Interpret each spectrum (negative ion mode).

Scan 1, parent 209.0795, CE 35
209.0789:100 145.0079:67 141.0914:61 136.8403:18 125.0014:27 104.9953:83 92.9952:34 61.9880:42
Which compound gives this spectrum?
Ion formula C9H14NaO4-; adduct and structure open. This ion alone may not settle the call. RT 8.4 min.
Assigned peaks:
- 209.0789 = precursor
- 141.0914 = C8H13O2- loss of CHNaO2
- 104.9953 = C4H2NaO2- loss of C5H12O2
- 92.9952 = C3H2NaO2- loss of C6H12O2

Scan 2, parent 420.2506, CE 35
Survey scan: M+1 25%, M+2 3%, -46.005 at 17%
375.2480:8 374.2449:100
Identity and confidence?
Ion formula C22H34N3O5-; adduct and structure open. Class: Benzene and substituted derivatives. RT 9.4 min.
Assigned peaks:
- 374.2449 = C21H32N3O3- loss of CH2O2

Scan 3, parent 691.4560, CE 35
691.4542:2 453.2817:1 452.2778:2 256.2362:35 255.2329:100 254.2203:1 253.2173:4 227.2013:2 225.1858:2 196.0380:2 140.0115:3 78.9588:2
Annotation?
Ion formula C36H68O10P-; adduct and structure open. RT 11.2 min.
Assigned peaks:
- 691.4542 = precursor
- 255.2329 = C16H31O2-
- 253.2173 = C16H29O2-

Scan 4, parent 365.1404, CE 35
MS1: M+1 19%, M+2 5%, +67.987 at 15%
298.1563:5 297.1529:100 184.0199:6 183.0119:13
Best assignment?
C17H26NaO5S-; most likely C16H26O3S as [M-H+HCOONa]-. No structure assigned. This ion alone may not settle the call. RT 10.4 min.
Assigned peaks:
- 297.1529 = C16H25O3S- loss of CHNaO2
- 183.0119 = C8H7O3S- loss of C9H19NaO2

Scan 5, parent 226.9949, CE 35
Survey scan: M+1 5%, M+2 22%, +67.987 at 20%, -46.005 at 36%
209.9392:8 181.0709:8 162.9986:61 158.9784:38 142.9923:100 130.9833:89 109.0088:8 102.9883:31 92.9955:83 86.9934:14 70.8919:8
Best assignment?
Ion formula C5H2F7O2-; adduct and structure open. RT 11.7 min.
Assigned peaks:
- 162.9986 = C4HF6- loss of CHFO2
- 142.9923 = C4F5- loss of CH2F2O2
- 92.9955 = C3F3- loss of C2H2F4O2

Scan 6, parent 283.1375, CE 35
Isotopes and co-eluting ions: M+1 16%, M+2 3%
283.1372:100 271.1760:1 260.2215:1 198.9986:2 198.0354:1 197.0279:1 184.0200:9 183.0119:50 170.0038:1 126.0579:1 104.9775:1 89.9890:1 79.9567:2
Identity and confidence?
C15H23O3S-; most likely C15H24O3S as [M-H]-. No structure assigned. RT 10.1 min.
Candidates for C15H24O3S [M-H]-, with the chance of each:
- 4-nonan-2-ylbenzenesulfonic acid, CCCCCCCC(C)c1ccc(S(=O)(=O)O)cc1 10%
- 4-(4,6-dimethylheptan-2-yl)benzenesulfonic acid, CC(C)CC(C)CC(C)c1ccc(S(=O)(=O)O)cc1 4%
- not listed 86%
Assigned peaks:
- 283.1372 = precursor
- 184.0200 = C8H8O3S-•
- 183.0119 = C8H7O3S- loss of C7H16

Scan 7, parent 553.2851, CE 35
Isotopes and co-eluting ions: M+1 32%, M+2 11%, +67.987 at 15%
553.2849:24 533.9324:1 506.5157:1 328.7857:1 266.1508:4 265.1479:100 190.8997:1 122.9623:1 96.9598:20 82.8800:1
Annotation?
Ion formula C24H50NaO8S2-; adduct and structure open. This ion alone may not settle the call. RT 10.3 min.
Assigned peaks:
- 553.2849 = precursor
- 265.1479 = C12H25O4S-
- 96.9598 = HO4S-

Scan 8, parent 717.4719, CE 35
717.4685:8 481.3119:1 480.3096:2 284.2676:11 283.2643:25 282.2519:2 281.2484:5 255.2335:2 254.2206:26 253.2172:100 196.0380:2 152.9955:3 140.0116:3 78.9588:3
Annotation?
Ion formula C38H70O10P-; adduct and structure open. RT 11.7 min.
Assigned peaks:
- 717.4685 = precursor
- 283.2643 = C18H35O2-
- 281.2484 = C18H33O2-
- 253.2172 = C16H29O2-

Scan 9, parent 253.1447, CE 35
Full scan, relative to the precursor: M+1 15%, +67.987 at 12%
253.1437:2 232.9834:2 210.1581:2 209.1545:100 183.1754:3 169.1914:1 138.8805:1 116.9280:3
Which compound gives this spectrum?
C14H21O4-; most likely C14H22O4 as [M-H]-. No structure assigned. RT 9.3 min.
Candidates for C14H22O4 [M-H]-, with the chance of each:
- C=C1C(=O)OC(CCCCCCCC)C1C(=O)O 15%
- not listed 85%
Assigned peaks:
- 253.1437 = precursor
- 209.1545 = C13H21O2- loss of CO2

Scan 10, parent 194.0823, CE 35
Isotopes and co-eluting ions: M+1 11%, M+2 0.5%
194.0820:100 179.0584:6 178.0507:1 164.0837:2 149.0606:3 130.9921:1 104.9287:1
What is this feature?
C10H12NO3-; most likely C10H13NO3 as [M-H]-. No structure assigned. RT 9.7 min.
Candidates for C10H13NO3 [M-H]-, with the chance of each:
- 2-tert-butyl-4-nitrophenol, CC(C)(C)c1cc([N+](=O)[O-])ccc1O 15%
- not listed 85%
Assigned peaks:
- 194.0820 = precursor
- 179.0584 = C9H9NO3-•
- 178.0507 = C9H8NO3- loss of CH4
- 149.0606 = C9H9O2- loss of CH3NO

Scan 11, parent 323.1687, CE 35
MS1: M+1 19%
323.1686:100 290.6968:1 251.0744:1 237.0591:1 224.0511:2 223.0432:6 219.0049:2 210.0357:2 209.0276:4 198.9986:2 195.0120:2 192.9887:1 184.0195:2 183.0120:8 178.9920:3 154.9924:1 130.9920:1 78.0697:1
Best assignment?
C18H27O3S-; most likely C18H28O3S as [M-H]-. No structure assigned. Class: Tetralins. RT 10.7 min.
Candidates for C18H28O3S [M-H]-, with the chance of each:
- CCCCCCCC1CCC(C)c2ccc(S(=O)(=O)O)cc21 17%
- CCCCCCCCC1CCCc2ccc(S(=O)(=O)O)cc21 (in silico) 3%
- not listed 80%
Assigned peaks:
- 323.1686 = precursor
- 251.0744 = C13H15O3S- loss of C5H12
- 237.0591 = C12H13O3S- loss of C6H14
- 224.0511 = C11H12O3S-•
- 223.0432 = C11H11O3S- loss of C7H16
- 210.0357 = C10H10O3S-•
- 209.0276 = C10H9O3S- loss of C8H18
- 195.0120 = C9H7O3S- loss of C9H20
- 184.0195 = C8H8O3S-•
- 183.0120 = C8H7O3S- loss of C10H20

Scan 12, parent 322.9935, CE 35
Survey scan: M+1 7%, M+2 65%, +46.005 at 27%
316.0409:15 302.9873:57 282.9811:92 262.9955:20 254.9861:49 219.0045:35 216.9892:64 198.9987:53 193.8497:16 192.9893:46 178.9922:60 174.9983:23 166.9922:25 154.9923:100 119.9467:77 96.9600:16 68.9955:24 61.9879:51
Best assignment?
No annotation. RT 9.3 min.

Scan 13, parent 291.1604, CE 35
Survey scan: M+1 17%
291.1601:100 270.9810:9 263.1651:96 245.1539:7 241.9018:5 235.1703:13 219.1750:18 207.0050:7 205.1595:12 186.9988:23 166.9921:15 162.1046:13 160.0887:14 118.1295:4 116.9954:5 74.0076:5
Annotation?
Ion formula C17H23O4-; adduct and structure open. RT 9.8 min.
Assigned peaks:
- 291.1601 = precursor
- 263.1651 = C16H23O3- loss of CO
- 245.1539 = C16H21O2- loss of CH2O2
- 235.1703 = C15H23O2- loss of C2O2
- 219.1750 = C15H23O- loss of C2O3
- 205.1595 = C14H21O- loss of C3H2O3
- 162.1046 = C11H14O-•
- 160.0887 = C11H12O-•

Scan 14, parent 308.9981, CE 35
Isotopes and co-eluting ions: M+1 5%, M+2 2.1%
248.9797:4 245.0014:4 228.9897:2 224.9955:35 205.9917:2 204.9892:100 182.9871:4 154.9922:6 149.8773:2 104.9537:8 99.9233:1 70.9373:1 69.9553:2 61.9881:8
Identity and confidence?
C7H5F7NaO4-; most likely C6H5F7O2 as [M-H+HCOONa]-. No structure assigned. This ion alone may not settle the call. RT 8.4 min.
Assigned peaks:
- 248.9797 = C7F7O2- loss of H5NaO2
- 245.0014 = C6H4F6NaO2- loss of CHFO2
- 224.9955 = C6H3F5NaO2- loss of CH2F2O2

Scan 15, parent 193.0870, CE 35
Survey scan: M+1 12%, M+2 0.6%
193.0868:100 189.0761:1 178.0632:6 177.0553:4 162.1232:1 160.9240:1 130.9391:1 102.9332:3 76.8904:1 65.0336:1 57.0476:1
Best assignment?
C11H13O3-; most likely C11H14O3 as [M-H]-. No structure assigned. RT 9.2 min.
Assigned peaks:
- 193.0868 = precursor
- 178.0632 = C10H10O3-•
- 177.0553 = C10H9O3- loss of CH4

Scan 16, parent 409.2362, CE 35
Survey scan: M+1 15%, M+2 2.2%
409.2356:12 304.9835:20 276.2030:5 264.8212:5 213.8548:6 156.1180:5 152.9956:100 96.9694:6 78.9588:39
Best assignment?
Ion formula C19H38O7P-; adduct and structure open. May be an in-source fragment. RT 11.4 min.
Assigned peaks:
- 409.2356 = precursor
- 152.9956 = C3H6O5P-
- 96.9694 = H2O4P-
- 78.9588 = O3P-

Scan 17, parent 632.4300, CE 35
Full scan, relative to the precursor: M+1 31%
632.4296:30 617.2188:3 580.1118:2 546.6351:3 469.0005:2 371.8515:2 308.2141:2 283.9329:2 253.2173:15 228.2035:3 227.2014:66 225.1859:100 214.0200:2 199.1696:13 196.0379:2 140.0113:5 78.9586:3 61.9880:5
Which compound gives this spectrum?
[M-H]- of PE 14:0_14:1, C33H64NO8P (rule-based lipid annotation). Double-bond positions are not determined. RT 10.2 min.
Assigned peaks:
- 632.4296 = precursor
- 253.2173 = C16H29O2-
- 227.2014 = C14H27O2-
- 225.1859 = C14H25O2-
- 199.1696 = C12H23O2-
- 140.0113 = C2H7NO4P-

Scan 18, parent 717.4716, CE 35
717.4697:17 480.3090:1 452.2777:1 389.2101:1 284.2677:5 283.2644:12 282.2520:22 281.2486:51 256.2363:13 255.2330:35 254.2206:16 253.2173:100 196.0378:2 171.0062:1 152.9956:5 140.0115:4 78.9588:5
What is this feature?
C38H70O10P-; most likely C38H71O10P as [M-H]-. No structure assigned. RT 10.6 min.
Assigned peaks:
- 717.4697 = precursor
- 283.2644 = C18H35O2-
- 281.2486 = C18H33O2-
- 255.2330 = C16H31O2-
- 253.2173 = C16H29O2-
- 152.9956 = C3H6O5P-
- 78.9588 = O3P-

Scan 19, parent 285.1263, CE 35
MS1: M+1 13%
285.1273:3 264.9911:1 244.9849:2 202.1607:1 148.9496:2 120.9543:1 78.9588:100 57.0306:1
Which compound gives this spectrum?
C14H22O4P-; most likely C14H23O4P as [M-H]-. No structure assigned. RT 9.7 min.
Candidates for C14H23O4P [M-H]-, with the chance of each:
- (4-octylphenyl) dihydrogen phosphate, CCCCCCCCc1ccc(OP(=O)(O)O)cc1 12%
- (2,4-ditert-butylphenyl) dihydrogen phosphate, CC(C)(C)c1ccc(OP(=O)(O)O)c(C(C)(C)C)c1 6%
- not listed 82%
Assigned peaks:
- 285.1273 = precursor
- 78.9588 = O3P-

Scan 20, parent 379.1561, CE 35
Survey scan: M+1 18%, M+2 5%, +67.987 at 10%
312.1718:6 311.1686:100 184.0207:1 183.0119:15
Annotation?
C18H28NaO5S-; most likely C17H28O3S as [M-H+HCOONa]-. No structure assigned. Class: Benzene and substituted derivatives. This ion alone may not settle the call. RT 10.7 min.
Assigned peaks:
- 311.1686 = C17H27O3S- loss of CHNaO2
- 183.0119 = C8H7O3S- loss of C10H21NaO2

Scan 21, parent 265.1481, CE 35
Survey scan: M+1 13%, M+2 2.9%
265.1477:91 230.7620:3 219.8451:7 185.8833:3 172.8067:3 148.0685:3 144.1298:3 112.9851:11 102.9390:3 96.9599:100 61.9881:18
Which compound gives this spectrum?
Ion formula C12H25O4S-; adduct and structure open. Class: Organic sulfuric acids and derivatives. RT 11.8 min.
Assigned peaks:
- 265.1477 = precursor
- 96.9599 = HO4S- loss of C12H24

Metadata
Species: Vibrio cholerae
Mass spectrometer: Thermo Fusion Orbitrap
Method: rp neg
Strain: N16961 background
Material: bacterial cells
Sample: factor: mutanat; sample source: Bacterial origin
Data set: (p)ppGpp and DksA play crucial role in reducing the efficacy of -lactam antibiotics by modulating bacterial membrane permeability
